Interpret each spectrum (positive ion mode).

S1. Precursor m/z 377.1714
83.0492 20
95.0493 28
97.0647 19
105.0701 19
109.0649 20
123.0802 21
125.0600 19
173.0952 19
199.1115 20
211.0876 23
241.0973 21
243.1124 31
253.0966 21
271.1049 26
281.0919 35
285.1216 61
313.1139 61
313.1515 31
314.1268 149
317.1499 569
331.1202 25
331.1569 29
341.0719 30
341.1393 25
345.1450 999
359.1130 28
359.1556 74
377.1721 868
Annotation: Likely formula C19H24N2O6 ([M+H]+, ion C19H25N2O6+). Estimated probability 0.95. Retention time: 4.1 min.
Assigned peaks: 314.1268 C17H18N2O4+•; 317.1499 C17H21N2O4+ loss of C2H4O2; 345.1450 C18H21N2O5+ loss of CH4O; 377.1721 C19H25N2O6+ precursor

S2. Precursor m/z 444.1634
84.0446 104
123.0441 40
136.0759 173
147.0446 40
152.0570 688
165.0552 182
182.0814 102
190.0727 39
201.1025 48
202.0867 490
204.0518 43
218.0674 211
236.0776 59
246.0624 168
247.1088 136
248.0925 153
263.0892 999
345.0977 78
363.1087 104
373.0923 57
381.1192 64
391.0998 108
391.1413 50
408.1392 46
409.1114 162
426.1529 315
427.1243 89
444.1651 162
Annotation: Likely formula C19H21N7O6 ([M+H]+, ion C19H22N7O6+). Likely class: Carboxylic acids and derivatives. Estimated probability 0.95. Retention time: 2.5 min.
Assigned peaks: 84.0446 C4H6NO+; 136.0759 C8H10NO+; 147.0446 C9H7O2+; 152.0570 C5H6N5O+; 165.0552 C9H9O3+; 182.0814 C9H12NO3+; 201.1025 C12H13N2O+; 202.0867 C12H12NO2+; 204.0518 C8H6N5O2+; 218.0674 C9H8N5O2+; 236.0776 C9H10N5O3+; 246.0624 C10H8N5O3+; 247.1088 C13H15N2O3+; 263.0892 C10H11N6O3+; 426.1529 C19H20N7O5+ loss of H2O; 444.1651 C19H22N7O6+ precursor

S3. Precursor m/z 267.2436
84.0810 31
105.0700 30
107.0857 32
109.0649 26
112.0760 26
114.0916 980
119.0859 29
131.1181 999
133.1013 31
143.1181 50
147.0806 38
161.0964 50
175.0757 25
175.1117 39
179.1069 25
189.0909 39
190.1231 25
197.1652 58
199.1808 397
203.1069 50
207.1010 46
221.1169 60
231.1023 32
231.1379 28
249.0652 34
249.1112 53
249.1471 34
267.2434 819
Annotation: Likely formula C16H30N2O ([M+H]+, ion C16H31N2O+). Estimated probability 0.99. Retention time: 4.9 min.
Assigned peaks: 114.0916 C6H12NO+; 131.1181 C6H15N2O+; 143.1181 C7H15N2O+; 197.1652 C11H21N2O+ loss of C5H10; 199.1808 C11H23N2O+ loss of C5H8; 267.2434 C16H31N2O+ precursor

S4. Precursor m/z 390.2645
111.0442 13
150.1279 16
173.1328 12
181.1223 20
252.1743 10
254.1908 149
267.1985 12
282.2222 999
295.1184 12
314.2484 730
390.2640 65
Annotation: Likely formula C23H35NO4 ([M+H]+, ion C23H36NO4+). Estimated probability 0.74. Retention time: 6.0 min.
Assigned peaks: 254.1908 C18H24N+; 282.2222 C20H28N+; 314.2484 C21H32NO+ loss of C2H4O3; 390.2640 C23H36NO4+ precursor

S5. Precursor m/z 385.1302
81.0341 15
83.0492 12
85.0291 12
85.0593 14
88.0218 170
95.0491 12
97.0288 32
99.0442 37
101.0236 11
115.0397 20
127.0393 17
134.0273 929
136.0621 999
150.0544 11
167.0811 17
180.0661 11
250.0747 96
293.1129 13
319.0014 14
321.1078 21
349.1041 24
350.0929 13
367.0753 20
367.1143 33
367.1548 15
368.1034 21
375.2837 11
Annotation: [M+H]+, C14H20N6O5S, n1(C2OC(CSCCC(N)C(=O)O)C(O)C2O)cnc2c(N)ncnc21, S-adenosylhomocysteine [level 2]. Compound class: Nucleosides, nucleotides, and analogues / 5-deoxyribonucleosides. Retention time: 0.9 min.
Assigned peaks: 88.0218 C3H6NS+; 97.0288 C5H5O2+; 99.0442 C5H7O2+; 134.0273 C4H8NO2S+ (piece *SCCC(N)C(=O)O); 136.0621 C5H6N5+ protonated adenine; 250.0747 C9H16NO5S+ (piece *C1OC(CSCCC(N)C(=O)O)C(O)C1O)

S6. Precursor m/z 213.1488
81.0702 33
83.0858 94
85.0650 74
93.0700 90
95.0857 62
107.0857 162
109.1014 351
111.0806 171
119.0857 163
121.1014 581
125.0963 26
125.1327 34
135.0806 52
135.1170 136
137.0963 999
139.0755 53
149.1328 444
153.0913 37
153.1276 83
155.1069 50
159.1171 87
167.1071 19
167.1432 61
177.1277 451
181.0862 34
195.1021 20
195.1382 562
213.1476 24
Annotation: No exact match. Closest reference: gamma-Decalactone, CCCCCCC1CCC(=O)O1 ([M+H]+ 171.1380), shifted by +42.0106 (+C2H2O). So [M+H]+ of C12H20O3. The formula is firmer than the structure. Retention time: 6.8 min.
Assigned peaks: 81.0702 C6H9+; 83.0858 C6H11+; 85.0650 C5H9O+; 93.0700 C7H9+; 95.0857 C7H11+; 107.0857 C8H11+; 109.1014 C8H13+; 111.0806 C7H11O+; 119.0857 C9H11+ loss of C3H10O3; 125.0963 C8H13O+ loss of C4H8O2; 135.0806 C9H11O+ loss of C3H10O2; 135.1170 C10H15+ loss of C2H6O3; 137.0963 C9H13O+ loss of C3H8O2; 139.0755 C8H11O2+ loss of C4H10O; 153.0913 C9H13O2+ loss of C3H8O; 153.1276 C10H17O+ loss of C2H4O2; 155.1069 C9H15O2+ loss of C3H6O; 167.1071 C10H15O2+ loss of C2H6O; 177.1277 C12H17O+ loss of 2 H2O; 195.1382 C12H19O2+ loss of H2O; 213.1476 C12H21O3+ precursor

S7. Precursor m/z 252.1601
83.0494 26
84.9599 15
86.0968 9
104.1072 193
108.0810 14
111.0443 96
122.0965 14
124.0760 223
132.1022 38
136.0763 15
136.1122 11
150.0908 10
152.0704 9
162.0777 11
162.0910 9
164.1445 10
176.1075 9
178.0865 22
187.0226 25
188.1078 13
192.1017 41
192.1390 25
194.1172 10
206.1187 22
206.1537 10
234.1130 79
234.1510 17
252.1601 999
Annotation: Level 4: C14H21NO3 | [M+H]+. Retention time: 0.7 min.
Assigned peaks: 83.0494 C5H7O+; 104.1072 C5H14NO+; 108.0810 C7H10N+; 111.0443 C6H7O2+; 122.0965 C8H12N+; 124.0760 C7H10NO+; 132.1022 C6H14NO2+; 136.0763 C8H10NO+; 136.1122 C9H14N+; 150.0908 C9H12NO+; 162.0910 C10H12NO+ loss of C4H10O2; 164.1445 C11H18N+ loss of C3H4O3; 176.1075 C11H14NO+ loss of C3H8O2; 178.0865 C10H12NO2+ loss of C4H10O; 188.1078 C12H14NO+ loss of C2H8O2; 192.1017 C11H14NO2+ loss of C3H8O; 192.1390 C12H18NO+ loss of C2H4O2; 194.1172 C11H16NO2+ loss of C3H6O; 206.1187 C12H16NO2+ loss of C2H6O; 206.1537 C13H20NO+ loss of CH2O2; 252.1601 C14H22NO3+ precursor

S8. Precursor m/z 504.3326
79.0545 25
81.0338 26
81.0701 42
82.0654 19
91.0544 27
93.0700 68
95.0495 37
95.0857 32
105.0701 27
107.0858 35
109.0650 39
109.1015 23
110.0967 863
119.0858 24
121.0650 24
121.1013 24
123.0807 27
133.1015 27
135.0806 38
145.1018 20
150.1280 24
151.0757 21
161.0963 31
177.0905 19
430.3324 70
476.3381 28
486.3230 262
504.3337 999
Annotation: Ion formula C29H46NO6+; adduct and structure open. Estimated probability 1.00. Retention time: 7.3 min.
Assigned peaks: 81.0701 C6H9+; 93.0700 C7H9+; 95.0495 C6H7O+; 107.0858 C8H11+; 109.0650 C7H9O+; 110.0967 C7H12N+; 135.0806 C9H11O+; 430.3324 C27H44NO3+ loss of C2H2O3; 486.3230 C29H44NO5+ loss of H2O; 504.3337 C29H46NO6+ precursor

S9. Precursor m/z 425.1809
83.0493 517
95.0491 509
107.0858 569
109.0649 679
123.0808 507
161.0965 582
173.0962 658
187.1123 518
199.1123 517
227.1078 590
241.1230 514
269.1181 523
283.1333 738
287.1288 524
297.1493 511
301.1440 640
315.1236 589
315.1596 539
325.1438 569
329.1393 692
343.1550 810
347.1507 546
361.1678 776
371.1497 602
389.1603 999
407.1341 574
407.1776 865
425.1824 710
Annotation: Ion formula C21H29O9+; adduct and structure open. Likely class: Prenol lipids. Estimated probability 0.93. Retention time: 5.2 min.
Assigned peaks: 83.0493 C5H7O+; 95.0491 C6H7O+; 107.0858 C8H11+; 109.0649 C7H9O+; 123.0808 C8H11O+; 161.0965 C11H13O+; 173.0962 C12H13O+; 187.1123 C13H15O+; 199.1123 C14H15O+; 227.1078 C15H15O2+; 241.1230 C16H17O2+; 283.1333 C18H19O3+; 287.1288 C17H19O4+; 297.1493 C19H21O3+; 301.1440 C18H21O4+; 315.1236 C18H19O5+; 315.1596 C19H23O4+; 325.1438 C20H21O4+; 329.1393 C19H21O5+ loss of C2H8O4; 343.1550 C20H23O5+ loss of CH6O4; 347.1507 C19H23O6+ loss of C2H6O3; 371.1497 C21H23O6+ loss of 3 H2O; 389.1603 C21H25O7+ loss of 2 H2O; 425.1824 C21H29O9+ precursor

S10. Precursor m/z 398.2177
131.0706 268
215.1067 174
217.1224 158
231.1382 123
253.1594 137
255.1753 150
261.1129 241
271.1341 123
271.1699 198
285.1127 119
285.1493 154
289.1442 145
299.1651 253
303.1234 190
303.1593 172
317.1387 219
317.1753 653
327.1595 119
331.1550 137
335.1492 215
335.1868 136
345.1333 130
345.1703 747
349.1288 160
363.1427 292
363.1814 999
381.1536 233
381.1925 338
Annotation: Likely formula C20H28O7 ([M+NH4]+, ion C20H32NO7+). Estimated probability 0.97. Retention time: 6.6 min.
Assigned peaks: 131.0706 C6H11O3+; 215.1067 C14H15O2+; 217.1224 C14H17O2+; 231.1382 C15H19O2+; 253.1594 C18H21O+; 255.1753 C18H23O+; 271.1341 C17H19O3+; 271.1699 C18H23O2+; 285.1127 C17H17O4+; 285.1493 C18H21O3+; 289.1442 C17H21O4+; 299.1651 C19H23O3+ loss of CH9NO4; 303.1234 C17H19O5+ loss of C3H13NO2; 303.1593 C18H23O4+ loss of C2H9NO3; 317.1387 C18H21O5+ loss of C2H11NO2; 317.1753 C19H25O4+ loss of CH7NO3; 327.1595 C20H23O4+ loss of H9NO3; 331.1550 C19H23O5+ loss of CH9NO2; 335.1492 C18H23O6+ loss of C2H9NO; 335.1868 C19H27O5+ loss of CH5NO2; 345.1703 C20H25O5+ loss of 2 H2O + NH3; 363.1814 C20H27O6+ loss of H2O + NH3; 381.1925 C20H29O7+ loss of NH3

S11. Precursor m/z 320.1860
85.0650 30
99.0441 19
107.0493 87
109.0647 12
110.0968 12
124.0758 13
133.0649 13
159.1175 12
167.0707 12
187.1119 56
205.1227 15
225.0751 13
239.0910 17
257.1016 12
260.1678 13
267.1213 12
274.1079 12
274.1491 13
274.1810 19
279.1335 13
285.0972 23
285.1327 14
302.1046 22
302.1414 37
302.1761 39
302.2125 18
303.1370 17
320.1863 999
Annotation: Ion formula C18H26NO4+; adduct and structure open. Estimated probability 0.98. Retention time: 3.9 min.
Assigned peaks: 85.0650 C5H9O+; 99.0441 C5H7O2+; 107.0493 C7H7O+; 109.0647 C7H9O+; 110.0968 C7H12N+; 124.0758 C7H10NO+; 133.0649 C9H9O+; 159.1175 C12H15+; 167.0707 C9H11O3+; 187.1119 C13H15O+; 205.1227 C13H17O2+; 274.1810 C17H24NO2+ loss of CH2O2; 302.1761 C18H24NO3+ loss of H2O; 320.1863 C18H26NO4+ precursor

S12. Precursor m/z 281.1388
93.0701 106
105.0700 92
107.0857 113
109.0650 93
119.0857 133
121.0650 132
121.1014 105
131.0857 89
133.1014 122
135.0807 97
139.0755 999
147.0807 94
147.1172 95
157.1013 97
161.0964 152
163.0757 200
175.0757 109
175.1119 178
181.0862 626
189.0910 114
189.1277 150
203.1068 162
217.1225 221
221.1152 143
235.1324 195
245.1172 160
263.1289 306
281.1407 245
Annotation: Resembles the [M+H-H2O]+ spectrum of artemisinin (CC1CCC2C(C)C(=O)OC3OC4(C)CCC1C32OO4, m/z 265.1434); the precursor differs by +O. Ion formula C15H21O5+. The link is tentative. Retention time: 5.4 min.
Assigned peaks: 93.0701 C7H9+; 105.0700 C8H9+; 107.0857 C8H11+; 109.0650 C7H9O+; 119.0857 C9H11+; 121.0650 C8H9O+; 121.1014 C9H13+; 131.0857 C10H11+; 133.1014 C10H13+; 135.0807 C9H11O+; 139.0755 C8H11O2+; 147.0807 C10H11O+; 161.0964 C11H13O+; 163.0757 C10H11O2+; 175.0757 C11H11O2+; 175.1119 C12H15O+; 181.0862 C10H13O3+; 189.0910 C12H13O2+ loss of C3H8O3; 189.1277 C13H17O+ loss of C2H4O4; 203.1068 C13H15O2+ loss of C2H6O3; 217.1225 C14H17O2+ loss of CH2O2 + H2O; 235.1324 C14H19O3+ loss of CH2O2; 245.1172 C15H17O3+ loss of 2 H2O; 263.1289 C15H19O4+ loss of H2O; 281.1407 C15H21O5+ precursor

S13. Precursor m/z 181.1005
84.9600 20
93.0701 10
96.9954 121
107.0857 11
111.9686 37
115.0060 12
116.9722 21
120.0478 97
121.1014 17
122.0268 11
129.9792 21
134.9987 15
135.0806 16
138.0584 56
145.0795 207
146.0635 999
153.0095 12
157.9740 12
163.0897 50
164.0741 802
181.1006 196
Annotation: Likely formula C6H16N2O2S ([M+H]+, ion C6H17N2O2S+). Estimated probability 0.77. Retention time: 0.6 min.
Assigned peaks: 120.0478 C4H10NOS+ loss of C2H7NO; 138.0584 C4H12NO2S+ loss of C2H5N; 145.0795 C6H13N2S+ loss of 2 H2O; 146.0635 C6H12NOS+ loss of H2O + NH3; 163.0897 C6H15N2OS+ loss of H2O; 164.0741 C6H14NO2S+ loss of NH3; 181.1006 C6H17N2O2S+ precursor

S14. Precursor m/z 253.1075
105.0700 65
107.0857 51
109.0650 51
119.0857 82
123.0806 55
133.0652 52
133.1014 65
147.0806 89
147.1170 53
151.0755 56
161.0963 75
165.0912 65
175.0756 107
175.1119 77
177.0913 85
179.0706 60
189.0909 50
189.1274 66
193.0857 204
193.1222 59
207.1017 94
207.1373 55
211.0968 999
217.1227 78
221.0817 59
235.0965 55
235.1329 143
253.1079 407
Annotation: Ion formula C13H17O5+; adduct and structure open. Estimated probability 1.00. Retention time: 5.6 min.
Assigned peaks: 105.0700 C8H9+; 107.0857 C8H11+; 109.0650 C7H9O+; 119.0857 C9H11+; 123.0806 C8H11O+; 133.0652 C9H9O+; 133.1014 C10H13+; 147.0806 C10H11O+; 147.1170 C11H15+; 151.0755 C9H11O2+; 161.0963 C11H13O+ loss of C2H4O4; 165.0912 C10H13O2+ loss of C3H4O3; 175.0756 C11H11O2+ loss of C2H6O3; 175.1119 C12H15O+ loss of CH2O4; 177.0913 C11H13O2+ loss of C2H4O3; 179.0706 C10H11O3+ loss of C3H6O2; 189.0909 C12H13O2+ loss of CH2O2 + H2O; 193.0857 C11H13O3+ loss of C2H4O2; 207.1017 C12H15O3+ loss of CH2O2; 211.0968 C11H15O4+ loss of C2H2O; 221.0817 C12H13O4+ loss of CH4O; 235.0965 C13H15O4+ loss of H2O; 253.1079 C13H17O5+ precursor

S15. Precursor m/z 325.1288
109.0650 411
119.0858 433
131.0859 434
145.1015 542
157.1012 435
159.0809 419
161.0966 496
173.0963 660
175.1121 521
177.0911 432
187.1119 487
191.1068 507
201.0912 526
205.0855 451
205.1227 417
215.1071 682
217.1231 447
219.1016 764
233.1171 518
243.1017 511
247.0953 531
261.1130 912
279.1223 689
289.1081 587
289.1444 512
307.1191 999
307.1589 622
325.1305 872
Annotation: Likely formula C16H20O7 ([M+H]+, ion C16H21O7+). Estimated probability 0.85. Retention time: 4.6 min.
Assigned peaks: 109.0650 C7H9O+; 119.0858 C9H11+; 131.0859 C10H11+; 145.1015 C11H13+; 157.1012 C12H13+; 159.0809 C11H11O+; 161.0966 C11H13O+; 173.0963 C12H13O+; 175.1121 C12H15O+; 177.0911 C11H13O2+; 187.1119 C13H15O+; 191.1068 C12H15O2+; 201.0912 C13H13O2+; 205.0855 C12H13O3+; 205.1227 C13H17O2+; 215.1071 C14H15O2+; 217.1231 C14H17O2+; 219.1016 C13H15O3+; 233.1171 C14H17O3+ loss of C2H4O4; 243.1017 C15H15O3+ loss of CH6O4; 261.1130 C15H17O4+ loss of CH2O2 + H2O; 279.1223 C15H19O5+ loss of CH2O2; 289.1081 C16H17O5+ loss of 2 H2O; 307.1191 C16H19O6+ loss of H2O; 325.1305 C16H21O7+ precursor

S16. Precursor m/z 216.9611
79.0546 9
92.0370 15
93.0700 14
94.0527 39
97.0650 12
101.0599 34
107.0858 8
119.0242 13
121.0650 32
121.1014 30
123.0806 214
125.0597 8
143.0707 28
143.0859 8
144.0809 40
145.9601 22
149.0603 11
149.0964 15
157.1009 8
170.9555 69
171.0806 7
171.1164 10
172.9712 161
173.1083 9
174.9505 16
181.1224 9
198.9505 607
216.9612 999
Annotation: Likely formula C6H5BrN2O2 ([M+H]+, ion C6H6BrN2O2+). Estimated probability 0.98. Retention time: 3.3 min.
Structure candidates for C6H5BrN2O2 [M+H]+, most likely first: O=C(O)C=Cc1[nH]cnc1Br (in silico) (0.18); none of these (0.82)
Assigned peaks: 170.9555 C5H4BrN2+ loss of CH2O2; 172.9712 C5H6BrN2+ loss of CO2; 198.9505 C6H4BrN2O+ loss of H2O; 216.9612 C6H6BrN2O2+ precursor

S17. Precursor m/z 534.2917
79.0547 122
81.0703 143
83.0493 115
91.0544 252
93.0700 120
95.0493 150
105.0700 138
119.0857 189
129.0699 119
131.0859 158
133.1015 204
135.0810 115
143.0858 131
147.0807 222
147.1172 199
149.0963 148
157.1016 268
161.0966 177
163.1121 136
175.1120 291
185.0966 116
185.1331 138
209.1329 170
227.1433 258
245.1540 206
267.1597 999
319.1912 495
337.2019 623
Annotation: Likely formula C25H40O11 ([M+NH4]+, ion C25H44NO11+). Estimated probability 0.99. Retention time: 6.2 min.
Assigned peaks: 79.0547 C6H7+; 81.0703 C6H9+; 83.0493 C5H7O+; 91.0544 C7H7+; 93.0700 C7H9+; 95.0493 C6H7O+; 105.0700 C8H9+; 119.0857 C9H11+; 129.0699 C10H9+; 131.0859 C10H11+; 133.1015 C10H13+; 135.0810 C9H11O+; 143.0858 C11H11+; 147.0807 C10H11O+; 147.1172 C11H15+; 149.0963 C10H13O+; 157.1016 C12H13+; 161.0966 C11H13O+; 163.1121 C11H15O+; 175.1120 C12H15O+; 185.0966 C13H13O+; 185.1331 C14H17+; 209.1329 C16H17+; 227.1433 C16H19O+; 245.1540 C16H21O2+; 267.1597 C15H23O4+; 337.2019 C19H29O5+

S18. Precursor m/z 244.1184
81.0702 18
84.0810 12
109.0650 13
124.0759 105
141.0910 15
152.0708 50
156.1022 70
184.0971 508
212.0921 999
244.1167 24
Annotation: Ion formula C11H18NO5+; adduct and structure open. Likely class: Carboxylic acids and derivatives. Estimated probability 1.00. Retention time: 4.8 min.
Assigned peaks: 124.0759 C7H10NO+; 152.0708 C8H10NO2+ loss of C3H8O3; 156.1022 C8H14NO2+ loss of C3H4O3; 184.0971 C9H14NO3+ loss of C2H4O2; 212.0921 C10H14NO4+ loss of CH4O; 244.1167 C11H18NO5+ precursor

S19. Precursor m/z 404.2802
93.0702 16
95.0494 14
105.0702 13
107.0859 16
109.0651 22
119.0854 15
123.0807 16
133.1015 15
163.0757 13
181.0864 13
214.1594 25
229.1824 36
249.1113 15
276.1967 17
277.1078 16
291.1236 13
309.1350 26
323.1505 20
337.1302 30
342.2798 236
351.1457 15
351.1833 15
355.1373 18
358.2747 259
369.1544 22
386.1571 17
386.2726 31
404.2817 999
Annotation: Ion formula C24H38NO4+; adduct and structure open. Estimated probability 0.97. Retention time: 6.0 min.
Assigned peaks: 93.0702 C7H9+; 95.0494 C6H7O+; 105.0702 C8H9+; 107.0859 C8H11+; 109.0651 C7H9O+; 119.0854 C9H11+; 123.0807 C8H11O+; 133.1015 C10H13+; 163.0757 C10H11O2+; 181.0864 C10H13O3+; 214.1594 C15H20N+; 229.1824 C16H23N+•; 276.1967 C17H26NO2+; 342.2798 C23H36NO+ loss of CH2O3; 358.2747 C23H36NO2+ loss of CH2O2; 404.2817 C24H38NO4+ precursor

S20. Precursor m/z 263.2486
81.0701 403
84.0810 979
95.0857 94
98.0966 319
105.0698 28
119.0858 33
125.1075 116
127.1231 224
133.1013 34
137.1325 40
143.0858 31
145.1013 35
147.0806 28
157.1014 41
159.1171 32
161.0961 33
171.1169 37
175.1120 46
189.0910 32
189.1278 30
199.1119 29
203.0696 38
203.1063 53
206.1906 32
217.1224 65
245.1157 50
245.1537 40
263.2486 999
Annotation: Ion formula C17H31N2+; adduct and structure open. Estimated probability 0.99. Retention time: 6.7 min.
Assigned peaks: 81.0701 C6H9+; 84.0810 C5H10N+; 95.0857 C7H11+; 98.0966 C6H12N+; 125.1075 C7H13N2+; 127.1231 C7H15N2+; 137.1325 C10H17+; 263.2486 C17H31N2+ precursor

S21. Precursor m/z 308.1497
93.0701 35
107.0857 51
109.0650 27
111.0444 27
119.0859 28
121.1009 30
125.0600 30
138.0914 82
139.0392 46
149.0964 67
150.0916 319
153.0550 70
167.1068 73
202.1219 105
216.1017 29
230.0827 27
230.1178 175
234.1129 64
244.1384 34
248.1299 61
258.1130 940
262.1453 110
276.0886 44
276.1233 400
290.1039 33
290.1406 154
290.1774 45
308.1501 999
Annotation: Likely formula C16H21NO5 ([M+H]+, ion C16H22NO5+). Estimated probability 0.89. Retention time: 5.7 min.
Assigned peaks: 107.0857 C8H11+; 138.0914 C8H12NO+; 139.0392 C7H7O3+; 149.0964 C10H13O+; 150.0916 C9H12NO+; 153.0550 C8H9O3+; 167.1068 C10H15O2+; 230.1178 C14H16NO2+ loss of C2H6O3; 234.1129 C13H16NO3+ loss of C3H6O2; 258.1130 C15H16NO3+ loss of CH6O2; 276.1233 C15H18NO4+ loss of CH4O; 308.1501 C16H22NO5+ precursor

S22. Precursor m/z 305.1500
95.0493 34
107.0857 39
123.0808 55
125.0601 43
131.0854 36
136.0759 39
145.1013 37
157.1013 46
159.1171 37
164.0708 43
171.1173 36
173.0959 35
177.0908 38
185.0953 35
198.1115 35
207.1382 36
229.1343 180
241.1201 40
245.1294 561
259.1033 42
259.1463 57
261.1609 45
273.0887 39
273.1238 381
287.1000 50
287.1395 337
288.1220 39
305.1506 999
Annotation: Ion formula C16H21N2O4+; adduct and structure open. Estimated probability 1.00. Retention time: 3.9 min.
Assigned peaks: 95.0493 C6H7O+; 107.0857 C8H11+; 123.0808 C8H11O+; 125.0601 C7H9O2+; 131.0854 C10H11+; 136.0759 C8H10NO+; 145.1013 C11H13+; 157.1013 C12H13+; 159.1171 C12H15+; 164.0708 C9H10NO2+; 171.1173 C13H15+; 173.0959 C12H13O+; 177.0908 C11H13O2+; 207.1382 C13H19O2+ loss of C3H2N2O2; 229.1343 C14H17N2O+ loss of C2H4O3; 245.1294 C14H17N2O2+ loss of C2H4O2; 261.1609 C15H21N2O2+ loss of CO2; 273.1238 C15H17N2O3+ loss of CH4O; 287.1395 C16H19N2O3+ loss of H2O; 305.1506 C16H21N2O4+ precursor

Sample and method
Source given for the study: environmental samples
Mass spectrometer: Q Exactive
Preparation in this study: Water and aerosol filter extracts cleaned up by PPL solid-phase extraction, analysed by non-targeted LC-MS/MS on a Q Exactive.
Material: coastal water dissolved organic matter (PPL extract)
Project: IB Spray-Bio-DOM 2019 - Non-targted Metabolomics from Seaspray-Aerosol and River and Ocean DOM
